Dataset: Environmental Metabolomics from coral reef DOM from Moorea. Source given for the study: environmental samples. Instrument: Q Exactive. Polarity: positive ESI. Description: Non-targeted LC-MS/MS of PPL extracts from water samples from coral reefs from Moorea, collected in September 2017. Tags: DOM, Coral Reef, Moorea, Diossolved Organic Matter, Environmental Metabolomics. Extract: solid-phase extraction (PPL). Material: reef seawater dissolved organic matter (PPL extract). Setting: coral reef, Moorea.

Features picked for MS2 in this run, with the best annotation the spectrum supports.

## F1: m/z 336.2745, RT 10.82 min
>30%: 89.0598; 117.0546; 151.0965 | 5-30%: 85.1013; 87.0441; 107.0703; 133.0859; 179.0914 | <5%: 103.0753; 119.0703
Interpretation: Likely formula C17H34O5 ([M+NH4]+, ion C17H38NO5+). Confidence 0.98.
Ranked candidates for C17H34O5 [M+NH4]+: 0.22 methyl 2-[2-(2-decoxyethoxy)ethoxy]acetate, CCCCCCCCCCOCCOCCOCC(=O)OC | 0.78 none of these
Peak formulas, by exact mass: 85.1013: C6H13+ | 87.0441: C4H7O2+ | 103.0753: C5H11O2+ | 107.0703: C4H11O3+ | 117.0546: C5H9O3+ | 119.0703: C5H11O3+ | 151.0965: C6H15O4+ | 179.0914: C7H15O5+

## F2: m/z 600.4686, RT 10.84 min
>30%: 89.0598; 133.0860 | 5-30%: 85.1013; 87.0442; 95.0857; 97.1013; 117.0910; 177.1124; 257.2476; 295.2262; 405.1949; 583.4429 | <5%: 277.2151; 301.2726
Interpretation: Likely formula C30H62O10 ([M+NH4]+, ion C30H66NO10+). Confidence 0.94.
Ranked candidates for C30H62O10 [M+NH4]+: 0.51 CCCCCCCCCCOCC(C)OCC(C)OCCOCCOCCOCCOCCOCCOCCO | 0.03 Polidocanol, CCCCCCCCCCCCOCCOCCOCCOCCOCCOCCOCCOCCOCCO | 0.46 none of these
Peak formulas, by exact mass: 85.1013: C6H13+ | 87.0442: C4H7O2+ | 89.0598: C4H9O2+ | 95.0857: C7H11+ | 97.1013: C7H13+ | 117.0910: C6H13O2+ | 133.0860: C6H13O3+ | 177.1124: C8H17O4+ | 257.2476: C16H33O2+ | 295.2262: C18H31O3+ | 583.4429: C30H63O10+ (loss of NH3)

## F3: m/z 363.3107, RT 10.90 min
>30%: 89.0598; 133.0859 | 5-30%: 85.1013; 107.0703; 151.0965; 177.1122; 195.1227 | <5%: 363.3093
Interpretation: Ion formula C20H43O5+; adduct and structure open. Confidence 1.00.
Peak formulas, by exact mass: 85.1013: C6H13+ | 107.0703: C4H11O3+ | 151.0965: C6H15O4+ | 195.1227: C8H19O5+ | 363.3093: precursor

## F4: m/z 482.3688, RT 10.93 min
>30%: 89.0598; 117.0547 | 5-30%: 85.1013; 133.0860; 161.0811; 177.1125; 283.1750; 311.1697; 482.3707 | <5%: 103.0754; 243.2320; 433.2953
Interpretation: Likely formula C24H48O8 ([M+NH4]+, ion C24H52NO8+). Confidence 0.98.
Ranked candidates for C24H48O8 [M+NH4]+: 0.17 CCCCCCCCCCCOCCOCCOCCOCCOCCOCC(=O)OC (in silico) | 0.83 none of these
Peak formulas, by exact mass: 85.1013: C6H13+ | 89.0598: C4H9O2+ | 117.0547: C5H9O3+ | 133.0860: C6H13O3+ | 161.0811: C7H13O4+ | 177.1125: C8H17O4+ | 283.1750: C12H27O7+ | 311.1697: C13H27O8+ | 482.3707: precursor

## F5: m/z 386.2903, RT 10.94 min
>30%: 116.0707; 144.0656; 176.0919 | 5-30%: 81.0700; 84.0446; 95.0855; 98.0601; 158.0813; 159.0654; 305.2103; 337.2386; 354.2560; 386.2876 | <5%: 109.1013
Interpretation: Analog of aminoadipic-acid-C14:0 (CCCCCCCCCCCCCC(=O)NC(CCCC(=O)O)C(=O)O); mass difference +14.0157, +CH2. That gives C21H39NO5 ([M+H]+). Reads as one more CH2 (methylated form or homolog). The link is tentative.
Peak formulas, by exact mass: 81.0700: C6H9+ | 84.0446: C4H6NO+ | 95.0855: C7H11+ | 98.0601: C5H8NO+ | 109.1013: C8H13+ | 116.0707: C5H10NO2+ | 144.0656: C6H10NO3+ | 158.0813: C7H12NO3+ | 159.0654: C7H11O4+ | 176.0919: C7H14NO4+ | 386.2876: precursor

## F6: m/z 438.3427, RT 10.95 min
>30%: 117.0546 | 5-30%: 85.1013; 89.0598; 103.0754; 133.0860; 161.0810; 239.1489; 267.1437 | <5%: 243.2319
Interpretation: Likely formula C22H44O7 ([M+NH4]+, ion C22H48NO7+). Confidence 0.98.
Ranked candidates for C22H44O7 [M+NH4]+: 0.17 CCCCCCCCCCCOCCOCCOCCOCCOCC(=O)OC (in silico) | 0.83 none of these
Peak formulas, by exact mass: 85.1013: C6H13+ | 89.0598: C4H9O2+ | 103.0754: C5H11O2+ | 117.0546: C5H9O3+ | 133.0860: C6H13O3+ | 161.0810: C7H13O4+ | 239.1489: C10H23O6+ | 267.1437: C11H23O7+

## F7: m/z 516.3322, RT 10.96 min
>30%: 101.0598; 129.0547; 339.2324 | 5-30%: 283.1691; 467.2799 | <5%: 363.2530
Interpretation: Likely formula C30H42O6 ([M+NH4]+, ion C30H46NO6+). Confidence 0.98.
Peak formulas, by exact mass: 101.0598: C5H9O2+ | 129.0547: C6H9O3+ | 283.1691: C19H23O2+ | 339.2324: C23H31O2+ | 467.2799: C29H39O5+ (loss of CH7NO)

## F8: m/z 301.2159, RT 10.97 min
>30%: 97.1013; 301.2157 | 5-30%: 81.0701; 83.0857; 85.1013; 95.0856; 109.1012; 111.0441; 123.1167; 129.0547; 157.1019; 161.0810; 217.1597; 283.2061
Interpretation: Ion formula probably C20H29O2+. Confidence 0.85.
Peak formulas, by exact mass: 81.0701: C6H9+ | 83.0857: C6H11+ | 85.1013: C6H13+ | 95.0856: C7H11+ | 97.1013: C7H13+ | 109.1012: C8H13+ | 111.0441: C6H7O2+ | 123.1167: C9H15+ | 157.1019: C12H13+ | 217.1597: C15H21O+ (loss of C5H8O) | 283.2061: C20H27O+ (loss of H2O) | 301.2157: precursor

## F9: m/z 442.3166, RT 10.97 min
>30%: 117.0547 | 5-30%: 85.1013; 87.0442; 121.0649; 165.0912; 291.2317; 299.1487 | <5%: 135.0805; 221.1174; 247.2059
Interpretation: Likely formula C24H40O6 ([M+NH4]+, ion C24H44NO6+). Confidence 0.98.
Ranked candidates for C24H40O6 [M+NH4]+: 0.43 CCCCCCCCCc1ccc(OCCOCCOCCOCC(=O)OC)cc1 | 0.04 CCCCCCC(C)(C)c1ccc(OCCOCCOCCOCC(=O)OC)cc1 (in silico) | 0.53 none of these
Peak formulas, by exact mass: 85.1013: C6H13+ | 87.0442: C4H7O2+ | 117.0547: C5H9O3+ | 121.0649: C8H9O+ | 165.0912: C10H13O2+ | 221.1174: C13H17O3+ | 291.2317: C19H31O2+ | 299.1487: C15H23O6+

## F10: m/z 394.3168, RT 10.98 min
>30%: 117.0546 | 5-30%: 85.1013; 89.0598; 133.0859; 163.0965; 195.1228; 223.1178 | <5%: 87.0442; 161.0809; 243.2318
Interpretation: Likely formula C20H40O6 ([M+NH4]+, ion C20H44NO6+). Confidence 0.99.
Ranked candidates for C20H40O6 [M+NH4]+: 0.12 CCCCCCCCCCCOCCOCCOCCOCC(=O)OC (in silico) | 0.88 none of these
Peak formulas, by exact mass: 85.1013: C6H13+ | 87.0442: C4H7O2+ | 89.0598: C4H9O2+ | 117.0546: C5H9O3+ | 133.0859: C6H13O3+ | 163.0965: C7H15O4+ | 195.1228: C8H19O5+ | 223.1178: C9H19O6+

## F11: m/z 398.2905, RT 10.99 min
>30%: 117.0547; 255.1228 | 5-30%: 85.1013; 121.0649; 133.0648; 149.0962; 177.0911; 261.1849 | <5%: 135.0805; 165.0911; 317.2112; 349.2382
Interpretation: Likely formula C22H36O5 ([M+NH4]+, ion C22H40NO5+). Confidence 0.99.
Peak formulas, by exact mass: 85.1013: C6H13+ | 117.0547: C5H9O3+ | 121.0649: C8H9O+ | 133.0648: C9H9O+ | 149.0962: C10H13O+ | 177.0911: C11H13O2+ | 255.1228: C13H19O5+ | 317.2112: C20H29O3+ (loss of C2H11NO2) | 349.2382: C21H33O4+ (loss of CH7NO)

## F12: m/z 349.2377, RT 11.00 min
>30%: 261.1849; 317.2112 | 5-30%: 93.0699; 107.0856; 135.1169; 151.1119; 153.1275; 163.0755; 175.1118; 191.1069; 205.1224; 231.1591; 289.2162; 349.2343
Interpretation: Ion formula C21H33O4+; adduct and structure open. Confidence 1.00.
Peak formulas, by exact mass: 93.0699: C7H9+ | 107.0856: C8H11+ | 135.1169: C10H15+ | 151.1119: C10H15O+ | 153.1275: C10H17O+ | 163.0755: C10H11O2+ | 175.1118: C12H15O+ | 191.1069: C12H15O2+ | 205.1224: C13H17O2+ | 231.1591: C12H23O4+ | 261.1849: C17H25O2+ (loss of C4H8O2) | 289.2162: C19H29O2+ (loss of C2H4O2) | 317.2112: C20H29O3+ (loss of CH4O) | 349.2343: precursor

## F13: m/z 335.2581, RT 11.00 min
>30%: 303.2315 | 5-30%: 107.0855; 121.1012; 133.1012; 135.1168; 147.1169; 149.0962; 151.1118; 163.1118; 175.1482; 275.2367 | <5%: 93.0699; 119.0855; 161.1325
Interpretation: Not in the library, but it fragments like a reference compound (C=C1CCC2C(C)(C)CCCC2(C)C1CCC(=CC(=O)OC)COC(C)=O) offset by -42.0106 = -C2H2O. So [M+H]+ of C21H34O3. The scaffold is a hypothesis.
Peak formulas, by exact mass: 93.0699: C7H9+ | 107.0855: C8H11+ | 119.0855: C9H11+ | 121.1012: C9H13+ | 133.1012: C10H13+ | 135.1168: C10H15+ | 147.1169: C11H15+ | 151.1118: C10H15O+ | 161.1325: C12H17+ | 175.1482: C13H19+ | 275.2367: C19H31O+ (loss of C2H4O2) | 303.2315: C20H31O2+ (loss of CH4O)

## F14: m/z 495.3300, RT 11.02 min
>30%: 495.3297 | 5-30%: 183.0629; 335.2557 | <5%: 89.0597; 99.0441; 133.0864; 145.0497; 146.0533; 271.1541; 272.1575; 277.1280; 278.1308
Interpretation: Likely formula C26H48O7 ([M+Na]+, ion C26H48NaO7+). Confidence 0.93.
Peak formulas, by exact mass: 99.0441: C5H7O2+ | 145.0497: C6H9O4+ | 183.0629: C7H12NaO4+ | 271.1541: C14H23O5+ | 277.1280: C12H21O7+ | 335.2557: C19H36NaO3+ | 495.3297: precursor

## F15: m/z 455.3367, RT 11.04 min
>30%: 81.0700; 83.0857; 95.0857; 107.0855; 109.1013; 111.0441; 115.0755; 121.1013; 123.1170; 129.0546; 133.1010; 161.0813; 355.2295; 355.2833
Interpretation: Likely formula C26H46O6 ([M+H]+, ion C26H47O6+). Likely class: Fatty Acyls. Confidence 0.92.
Peak formulas, by exact mass: 81.0700: C6H9+ | 83.0857: C6H11+ | 95.0857: C7H11+ | 107.0855: C8H11+ | 109.1013: C8H13+ | 111.0441: C6H7O2+ | 115.0755: C6H11O2+ | 121.1013: C9H13+ | 123.1170: C9H15+ | 129.0546: C6H9O3+ | 133.1010: C10H13+ | 161.0813: C7H13O4+

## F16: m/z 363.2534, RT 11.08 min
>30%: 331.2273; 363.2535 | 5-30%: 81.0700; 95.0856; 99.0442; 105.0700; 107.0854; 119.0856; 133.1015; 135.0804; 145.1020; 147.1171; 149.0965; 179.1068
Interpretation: Ion formula C22H35O4+; adduct and structure open. Confidence 1.00.
Peak formulas, by exact mass: 81.0700: C6H9+ | 95.0856: C7H11+ | 99.0442: C5H7O2+ | 105.0700: C8H9+ | 107.0854: C8H11+ | 119.0856: C9H11+ | 133.1015: C10H13+ | 135.0804: C9H11O+ | 145.1020: C11H13+ | 147.1171: C11H15+ | 149.0965: C10H13O+ | 179.1068: C11H15O2+ | 331.2273: C21H31O3+ (loss of CH4O) | 363.2535: precursor

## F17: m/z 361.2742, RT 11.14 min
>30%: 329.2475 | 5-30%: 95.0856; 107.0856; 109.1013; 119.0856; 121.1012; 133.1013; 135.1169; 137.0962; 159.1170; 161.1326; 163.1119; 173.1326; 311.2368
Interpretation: Likely formula C23H36O3 ([M+H]+, ion C23H37O3+). Confidence 0.85.
Peak formulas, by exact mass: 95.0856: C7H11+ | 107.0856: C8H11+ | 109.1013: C8H13+ | 119.0856: C9H11+ | 121.1012: C9H13+ | 133.1013: C10H13+ | 135.1169: C10H15+ | 137.0962: C9H13O+ | 159.1170: C12H15+ | 161.1326: C12H17+ | 163.1119: C11H15O+ | 173.1326: C13H17+ | 311.2368: C22H31O+ (loss of CH6O2) | 329.2475: C22H33O2+ (loss of CH4O)

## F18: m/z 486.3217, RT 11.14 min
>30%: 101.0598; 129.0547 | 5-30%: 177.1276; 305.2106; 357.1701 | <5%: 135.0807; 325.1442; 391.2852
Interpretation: Ion formula probably C29H44NO5+. Confidence 0.80.
Peak formulas, by exact mass: 101.0598: C5H9O2+ | 129.0547: C6H9O3+ | 177.1276: C12H17O+ | 305.2106: C19H29O3+ | 357.1701: C21H25O5+

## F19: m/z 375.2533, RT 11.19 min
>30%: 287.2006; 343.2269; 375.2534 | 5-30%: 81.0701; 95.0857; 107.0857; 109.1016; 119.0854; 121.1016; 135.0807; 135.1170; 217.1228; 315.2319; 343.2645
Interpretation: Ion formula C23H35O4+; adduct and structure open. Confidence 0.99.
Peak formulas, by exact mass: 81.0701: C6H9+ | 95.0857: C7H11+ | 107.0857: C8H11+ | 109.1016: C8H13+ | 119.0854: C9H11+ | 121.1016: C9H13+ | 135.0807: C9H11O+ | 135.1170: C10H15+ | 217.1228: C14H17O2+ | 287.2006: C19H27O2+ (loss of C4H8O2) | 315.2319: C21H31O2+ (loss of C2H4O2) | 343.2269: C22H31O3+ (loss of CH4O) | 375.2534: precursor

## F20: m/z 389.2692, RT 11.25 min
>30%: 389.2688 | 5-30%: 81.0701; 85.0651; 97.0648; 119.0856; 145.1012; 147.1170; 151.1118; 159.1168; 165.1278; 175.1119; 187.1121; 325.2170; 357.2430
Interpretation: Ion formula C24H37O4+; adduct and structure open. Confidence 0.97.
Peak formulas, by exact mass: 81.0701: C6H9+ | 85.0651: C5H9O+ | 97.0648: C6H9O+ | 119.0856: C9H11+ | 145.1012: C11H13+ | 147.1170: C11H15+ | 151.1118: C10H15O+ | 159.1168: C12H15+ | 165.1278: C11H17O+ | 175.1119: C12H15O+ | 187.1121: C13H15O+ | 325.2170: C22H29O2+ (loss of C2H8O2) | 357.2430: C23H33O3+ (loss of CH4O) | 389.2688: precursor
